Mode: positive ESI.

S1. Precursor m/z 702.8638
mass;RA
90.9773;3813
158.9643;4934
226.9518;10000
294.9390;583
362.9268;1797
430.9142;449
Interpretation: No confident match or formula. RT = 13.2 min

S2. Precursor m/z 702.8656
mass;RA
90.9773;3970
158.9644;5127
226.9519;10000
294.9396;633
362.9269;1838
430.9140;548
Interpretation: No annotation. RT = 12.0 min

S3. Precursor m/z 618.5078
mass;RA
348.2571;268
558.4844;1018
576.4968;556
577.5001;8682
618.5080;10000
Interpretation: No annotation. RT = 12.6 min

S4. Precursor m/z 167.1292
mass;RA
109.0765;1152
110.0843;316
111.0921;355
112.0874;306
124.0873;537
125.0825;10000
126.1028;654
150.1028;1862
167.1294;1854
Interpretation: Ion C8H15N4+, likely [M+H]+ of C8H14N4; structure open. RT = 11.7 min.
Peaks:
- 167.1294 C8H15N4+ (precursor)
- 150.1028 C8H12N3+ (loss of NH3)
- 126.1028 C6H12N3+ (loss of C2H3N)
- 125.0825 C5H9N4+ (loss of C3H6)
- 124.0873 C6H10N3+ (loss of C2H5N)
- 109.0765 C6H9N2+ (loss of C2H6N2)

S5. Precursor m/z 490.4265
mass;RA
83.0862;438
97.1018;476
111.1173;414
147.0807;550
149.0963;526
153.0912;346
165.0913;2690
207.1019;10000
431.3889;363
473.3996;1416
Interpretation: [M+NH4]+, C31H52O3, Cc1c(C)c(OC(C)=O)c(C)c2c1OC(C)(CCCC(C)CCCC(C)CCCC(C)C)CC2, alpha-TOCHOPHERYL ACETATE [level 2] The spectrum does not place double bonds or branches. (Prenol lipids). RT = 12.6 min.
Peaks:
- 431.3889 C29H51O2+ (loss of C2H5NO)
- 207.1019 C12H15O3+
- 165.0913 C10H13O2+
- 153.0912 C9H13O2+
- 149.0963 C10H13O+
- 147.0807 C10H11O+
- 111.1173 C8H15+
- 97.1018 C7H13+
- 83.0862 C6H11+

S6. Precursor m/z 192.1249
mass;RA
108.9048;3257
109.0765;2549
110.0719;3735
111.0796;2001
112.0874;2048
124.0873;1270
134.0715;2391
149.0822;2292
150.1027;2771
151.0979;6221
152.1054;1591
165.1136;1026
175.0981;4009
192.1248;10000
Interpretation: Composition C9H14N5+; not identified further. RT = 13.5 min.
Peaks:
- 192.1248 C9H14N5+ (precursor)
- 175.0981 C9H11N4+ (loss of NH3)
- 165.1136 C8H13N4+ (loss of HCN)
- 152.1054 C7H12N4+•
- 151.0979 C7H11N4+ (loss of C2H3N)
- 150.1027 C8H12N3+ (loss of CH2N2)
- 149.0822 C7H9N4+ (loss of C2H5N)
- 134.0715 C7H8N3+ (loss of C2H6N2)
- 124.0873 C6H10N3+ (loss of C3H4N2)
- 112.0874 C5H10N3+ (loss of C4H4N2)
- 110.0719 C5H8N3+ (loss of C4H6N2)
- 109.0765 C6H9N2+ (loss of C3H5N3)

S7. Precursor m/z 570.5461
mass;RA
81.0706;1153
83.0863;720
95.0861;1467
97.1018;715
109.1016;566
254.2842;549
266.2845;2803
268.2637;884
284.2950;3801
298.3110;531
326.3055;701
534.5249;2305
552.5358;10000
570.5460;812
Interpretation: Ion C35H72NO4+, likely [M+H]+ of C35H71NO4; structure open. Class: Sphingolipids. RT = 12.9 min.
Peaks:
- 570.5460 C35H72NO4+ (precursor)
- 552.5358 C35H70NO3+ (loss of H2O)
- 534.5249 C35H68NO2+ (loss of 2 H2O)
- 326.3055 C20H40NO2+
- 298.3110 C19H40NO+
- 284.2950 C18H38NO+
- 268.2637 C17H34NO+
- 266.2845 C18H36N+
- 254.2842 C17H36N+
- 109.1016 C8H13+
- 97.1018 C7H13+
- 95.0861 C7H11+
- 83.0863 C6H11+
- 81.0706 C6H9+

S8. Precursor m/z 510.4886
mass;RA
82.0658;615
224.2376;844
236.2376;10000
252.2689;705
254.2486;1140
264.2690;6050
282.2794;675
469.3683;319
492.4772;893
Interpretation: Fragments are those of a ceramide. Mass fits Cer 32:1;O2, C32H63NO3, as [M+H]+. RT = 12.2 min.
Peaks:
- 492.4772 C32H62NO2+ (loss of H2O)
- 282.2794 C18H36NO+
- 264.2690 C18H34N+
- 254.2486 C16H32NO+
- 252.2689 C17H34N+
- 236.2376 C16H30N+
- 224.2376 C15H30N+
- 82.0658 C5H8N+

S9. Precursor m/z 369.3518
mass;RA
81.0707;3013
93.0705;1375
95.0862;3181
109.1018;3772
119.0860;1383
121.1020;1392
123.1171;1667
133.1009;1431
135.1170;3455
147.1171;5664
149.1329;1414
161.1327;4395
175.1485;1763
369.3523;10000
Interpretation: Composition C27H45+; not identified further. Class: Steroids and steroid derivatives. RT = 12.8 min.
Peaks:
- 369.3523 C27H45+ (precursor)
- 175.1485 C13H19+
- 161.1327 C12H17+
- 149.1329 C11H17+
- 147.1171 C11H15+
- 135.1170 C10H15+
- 133.1009 C10H13+
- 123.1171 C9H15+
- 121.1020 C9H13+
- 119.0860 C9H11+
- 109.1018 C8H13+
- 95.0862 C7H11+
- 93.0705 C7H9+
- 81.0707 C6H9+

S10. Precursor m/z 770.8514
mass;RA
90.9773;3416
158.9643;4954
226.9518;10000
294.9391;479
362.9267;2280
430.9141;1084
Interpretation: Unknown. RT = 13.5 min

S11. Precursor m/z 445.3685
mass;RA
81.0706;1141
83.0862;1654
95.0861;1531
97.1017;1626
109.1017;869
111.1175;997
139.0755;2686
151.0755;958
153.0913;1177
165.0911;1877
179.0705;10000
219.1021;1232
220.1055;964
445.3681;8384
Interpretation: Composition C29H49O3+; not identified further. RT = 11.7 min.
Peaks:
- 445.3681 C29H49O3+ (precursor)
- 219.1021 C13H15O3+
- 179.0705 C10H11O3+
- 165.0911 C10H13O2+
- 153.0913 C9H13O2+
- 151.0755 C9H11O2+
- 139.0755 C8H11O2+
- 111.1175 C8H15+
- 109.1017 C8H13+
- 97.1017 C7H13+
- 95.0861 C7H11+
- 83.0862 C6H11+
- 81.0706 C6H9+

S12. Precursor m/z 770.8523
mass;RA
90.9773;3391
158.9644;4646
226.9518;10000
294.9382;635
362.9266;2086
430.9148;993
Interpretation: Not annotated. RT = 12.0 min

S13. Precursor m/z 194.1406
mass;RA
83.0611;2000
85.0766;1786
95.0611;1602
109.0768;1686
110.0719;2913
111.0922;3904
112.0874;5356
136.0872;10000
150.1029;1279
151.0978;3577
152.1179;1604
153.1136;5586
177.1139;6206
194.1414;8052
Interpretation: Composition C9H16N5+; not identified further. RT = 11.7 min.
Peaks:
- 194.1414 C9H16N5+ (precursor)
- 153.1136 C7H13N4+ (loss of C2H3N)
- 152.1179 C8H14N3+ (loss of CH2N2)
- 151.0978 C7H11N4+ (loss of C2H5N)
- 150.1029 C8H12N3+ (loss of CH4N2)
- 136.0872 C7H10N3+ (loss of C2H6N2)
- 112.0874 C5H10N3+ (loss of C4H6N2)
- 111.0922 C6H11N2+ (loss of C3H5N3)
- 110.0719 C5H8N3+ (loss of C4H8N2)
- 109.0768 C6H9N2+ (loss of C3H7N3)
- 95.0611 C5H7N2+ (loss of C4H9N3)
- 85.0766 C4H9N2+
- 83.0611 C4H7N2+

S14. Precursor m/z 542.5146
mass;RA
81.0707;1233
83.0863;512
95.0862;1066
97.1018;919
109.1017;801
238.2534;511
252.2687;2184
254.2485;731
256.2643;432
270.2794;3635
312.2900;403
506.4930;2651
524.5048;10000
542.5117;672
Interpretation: Ion C33H68NO4+, likely [M+H]+ of C33H67NO4; structure open. Class: Sphingolipids. RT = 12.0 min.
Peaks:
- 542.5117 C33H68NO4+ (precursor)
- 524.5048 C33H66NO3+ (loss of H2O)
- 506.4930 C33H64NO2+ (loss of 2 H2O)
- 312.2900 C19H38NO2+
- 270.2794 C17H36NO+
- 256.2643 C16H34NO+
- 254.2485 C16H32NO+
- 252.2687 C17H34N+
- 238.2534 C16H32N+
- 109.1017 C8H13+
- 97.1018 C7H13+
- 95.0862 C7H11+
- 83.0863 C6H11+
- 81.0707 C6H9+

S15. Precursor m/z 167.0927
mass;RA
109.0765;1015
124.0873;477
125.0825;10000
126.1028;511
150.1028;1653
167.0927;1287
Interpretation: Ion C7H11N4O+, likely [M+H]+ of C7H10N4O; structure open. Class: Organonitrogen compounds. RT = 11.8 min.
Structure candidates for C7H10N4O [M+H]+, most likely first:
- 6% CC(=O)Nc1nc(C)nc(C)n1 (in silico)
- 5% CC(=O)Nc1nnc(C)c(C)n1 (in silico)
- 4% N-[6-(methylamino)pyrimidin-4-yl]acetamide, CNc1cc(NC(C)=O)ncn1
- 85% other
Peaks:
- 167.0927 C7H11N4O+ (precursor)
- 125.0825 C5H9N4+ (loss of C2H2O)
- 124.0873 C6H10N3+ (loss of HNCO)
- 109.0765 C6H9N2+ (loss of CH2N2O)

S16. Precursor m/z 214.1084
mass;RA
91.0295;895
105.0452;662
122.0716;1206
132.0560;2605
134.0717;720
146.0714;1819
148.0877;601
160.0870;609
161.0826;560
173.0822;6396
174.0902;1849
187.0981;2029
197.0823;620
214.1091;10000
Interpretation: Composition C11H12N5+; not identified further. RT = 12.2 min.
Peaks:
- 214.1091 C11H12N5+ (precursor)
- 197.0823 C11H9N4+ (loss of NH3)
- 187.0981 C10H11N4+ (loss of HCN)
- 174.0902 C9H10N4+•
- 173.0822 C9H9N4+ (loss of C2H3N)
- 161.0826 C8H9N4+ (loss of C3H3N)
- 160.0870 C9H10N3+ (loss of C2H2N2)
- 148.0877 C8H10N3+ (loss of C3H2N2)
- 146.0714 C8H8N3+ (loss of C3H4N2)
- 134.0717 C7H8N3+ (loss of C4H4N2)
- 132.0560 C7H6N3+ (loss of C4H6N2)
- 122.0716 C6H8N3+ (loss of C5H4N2)
- 105.0452 C6H5N2+
- 91.0295 C5H3N2+

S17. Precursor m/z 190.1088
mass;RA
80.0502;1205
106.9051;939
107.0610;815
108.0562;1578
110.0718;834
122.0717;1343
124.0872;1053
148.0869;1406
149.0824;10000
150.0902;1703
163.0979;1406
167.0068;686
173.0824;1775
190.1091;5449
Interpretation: Composition C9H12N5+; not identified further. RT = 12.2 min.
Peaks:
- 190.1091 C9H12N5+ (precursor)
- 173.0824 C9H9N4+ (loss of NH3)
- 163.0979 C8H11N4+ (loss of HCN)
- 150.0902 C7H10N4+•
- 149.0824 C7H9N4+ (loss of C2H3N)
- 148.0869 C8H10N3+ (loss of CH2N2)
- 124.0872 C6H10N3+ (loss of C3H2N2)
- 122.0717 C6H8N3+ (loss of C3H4N2)
- 110.0718 C5H8N3+ (loss of C4H4N2)
- 108.0562 C5H6N3+ (loss of C4H6N2)
- 107.0610 C6H7N2+ (loss of C3H5N3)
- 80.0502 C5H6N+

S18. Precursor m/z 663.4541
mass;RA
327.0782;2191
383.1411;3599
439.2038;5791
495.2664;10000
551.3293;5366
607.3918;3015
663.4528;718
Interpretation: Tris(2,4-di-tert-butylphenyl)phosphate, C42H63O4P, [M+H]+, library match (level 2). SMILES CC(C)(C)c1ccc(OP(=O)(Oc2ccc(C(C)(C)C)cc2C(C)(C)C)Oc2ccc(C(C)(C)C)cc2C(C)(C)C)c(C(C)(C)C)c1. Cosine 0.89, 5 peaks. RT = 13.1 min.
Peaks:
- 663.4528 C42H64O4P+ (precursor)
- 607.3918 C38H56O4P+ (loss of C4H8)
- 551.3293 C34H48O4P+
- 495.2664 C30H40O4P+
- 439.2038 C26H32O4P+
- 383.1411 C22H24O4P+

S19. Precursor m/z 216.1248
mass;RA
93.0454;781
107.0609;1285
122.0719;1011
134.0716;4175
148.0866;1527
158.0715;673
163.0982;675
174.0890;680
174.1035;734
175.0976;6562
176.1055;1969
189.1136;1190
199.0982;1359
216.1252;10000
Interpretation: Composition C11H14N5+; not identified further. RT = 11.8 min.
Peaks:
- 216.1252 C11H14N5+ (precursor)
- 199.0982 C11H11N4+ (loss of NH3)
- 189.1136 C10H13N4+ (loss of HCN)
- 176.1055 C9H12N4+•
- 175.0976 C9H11N4+ (loss of C2H3N)
- 174.1035 C10H12N3+ (loss of CH2N2)
- 163.0982 C8H11N4+ (loss of C3H3N)
- 158.0715 C9H8N3+ (loss of C2H6N2)
- 148.0866 C8H10N3+ (loss of C3H4N2)
- 134.0716 C7H8N3+ (loss of C4H6N2)
- 122.0719 C6H8N3+ (loss of C5H6N2)
- 107.0609 C6H7N2+
- 93.0454 C5H5N2+

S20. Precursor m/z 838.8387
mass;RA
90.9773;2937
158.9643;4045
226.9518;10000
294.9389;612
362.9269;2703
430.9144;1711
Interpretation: Unknown. RT = 12.7 min

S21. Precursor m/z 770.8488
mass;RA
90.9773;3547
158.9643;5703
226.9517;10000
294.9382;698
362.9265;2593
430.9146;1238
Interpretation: No confident match or formula. RT = 11.7 min

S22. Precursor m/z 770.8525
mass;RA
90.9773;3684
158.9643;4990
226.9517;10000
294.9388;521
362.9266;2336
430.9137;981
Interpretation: Unknown. RT = 12.4 min

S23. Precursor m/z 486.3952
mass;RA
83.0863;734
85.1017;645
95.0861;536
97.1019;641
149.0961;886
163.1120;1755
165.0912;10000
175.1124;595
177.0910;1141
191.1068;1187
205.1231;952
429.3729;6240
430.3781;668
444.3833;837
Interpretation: Composition C31H52NO3+; not identified further. Class: Prenol lipids. RT = 12.2 min.
Peaks:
- 444.3833 C29H50NO2+ (loss of C2H2O)
- 429.3729 C29H49O2+ (loss of C2H3NO)
- 205.1231 C13H17O2+
- 191.1068 C12H15O2+
- 177.0910 C11H13O2+
- 175.1124 C12H15O+
- 165.0912 C10H13O2+
- 163.1120 C11H15O+
- 149.0961 C10H13O+
- 97.1019 C7H13+
- 95.0861 C7H11+
- 85.1017 C6H13+
- 83.0863 C6H11+

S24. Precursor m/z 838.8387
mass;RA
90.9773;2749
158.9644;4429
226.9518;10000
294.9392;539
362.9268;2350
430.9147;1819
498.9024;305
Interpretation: Unknown. RT = 13.2 min

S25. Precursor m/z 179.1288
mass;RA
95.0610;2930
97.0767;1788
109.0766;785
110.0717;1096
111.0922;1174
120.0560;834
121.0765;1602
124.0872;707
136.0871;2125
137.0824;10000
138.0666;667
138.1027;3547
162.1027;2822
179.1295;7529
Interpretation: Composition C9H15N4+; not identified further. RT = 12.2 min.
Peaks:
- 179.1295 C9H15N4+ (precursor)
- 162.1027 C9H12N3+ (loss of NH3)
- 138.1027 C7H12N3+ (loss of C2H3N)
- 137.0824 C6H9N4+ (loss of C3H6)
- 136.0871 C7H10N3+ (loss of C2H5N)
- 124.0872 C6H10N3+ (loss of C3H5N)
- 121.0765 C7H9N2+ (loss of C2H6N2)
- 120.0560 C6H6N3+ (loss of C3H9N)
- 111.0922 C6H11N2+ (loss of C3H4N2)
- 110.0717 C5H8N3+ (loss of C4H7N)
- 109.0766 C6H9N2+ (loss of C3H6N2)
- 97.0767 C5H9N2+ (loss of C4H6N2)
- 95.0610 C5H7N2+ (loss of C4H8N2)

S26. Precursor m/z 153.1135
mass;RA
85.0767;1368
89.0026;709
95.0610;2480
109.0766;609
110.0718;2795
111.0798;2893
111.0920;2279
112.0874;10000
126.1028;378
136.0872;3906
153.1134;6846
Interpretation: Composition C7H13N4+; not identified further. RT = 12.0 min.
Peaks:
- 153.1134 C7H13N4+ (precursor)
- 136.0872 C7H10N3+ (loss of NH3)
- 112.0874 C5H10N3+ (loss of C2H3N)
- 111.0920 C6H11N2+ (loss of CH2N2)
- 110.0718 C5H8N3+ (loss of C2H5N)
- 109.0766 C6H9N2+ (loss of CH4N2)
- 95.0610 C5H7N2+ (loss of C2H6N2)
- 85.0767 C4H9N2+ (loss of C3H4N2)

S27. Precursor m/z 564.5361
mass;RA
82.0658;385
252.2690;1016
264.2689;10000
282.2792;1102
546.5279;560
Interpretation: ceramide; Cer 18:1;O2/18:1; C36H69NO3; [M+H]+. RT = 13.2 min.
Peaks:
- 546.5279 C36H68NO2+ (loss of H2O)
- 282.2792 C18H36NO+
- 264.2689 C18H34N+
- 252.2690 C17H34N+

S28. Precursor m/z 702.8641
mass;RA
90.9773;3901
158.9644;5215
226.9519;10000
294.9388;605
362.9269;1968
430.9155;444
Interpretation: No confident match or formula. RT = 12.8 min

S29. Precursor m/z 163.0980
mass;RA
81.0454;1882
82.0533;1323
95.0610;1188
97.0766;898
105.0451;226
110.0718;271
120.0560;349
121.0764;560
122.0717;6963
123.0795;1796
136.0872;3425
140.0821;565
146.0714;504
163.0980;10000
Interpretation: Composition C8H11N4+; not identified further. RT = 11.6 min.
Peaks:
- 163.0980 C8H11N4+ (precursor)
- 146.0714 C8H8N3+ (loss of NH3)
- 136.0872 C7H10N3+ (loss of HCN)
- 123.0795 C6H9N3+•
- 122.0717 C6H8N3+ (loss of C2H3N)
- 121.0764 C7H9N2+ (loss of CH2N2)
- 120.0560 C6H6N3+ (loss of C2H5N)
- 97.0766 C5H9N2+ (loss of C3H2N2)
- 95.0610 C5H7N2+ (loss of C3H4N2)
- 81.0454 C4H5N2+ (loss of C4H6N2)

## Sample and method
Sample origin: Mus musculus
MS platform: Q Exactive
Preparation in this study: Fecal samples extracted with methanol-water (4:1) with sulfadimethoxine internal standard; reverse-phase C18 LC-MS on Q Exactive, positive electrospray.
Run details: health: healthy; time: day 75; material: feces; treatment: iron-enriched diet (0.6% Fe); method: C18 reverse phase, positive ESI, Q Exactive; extract: methanol-water (4:1)
Project: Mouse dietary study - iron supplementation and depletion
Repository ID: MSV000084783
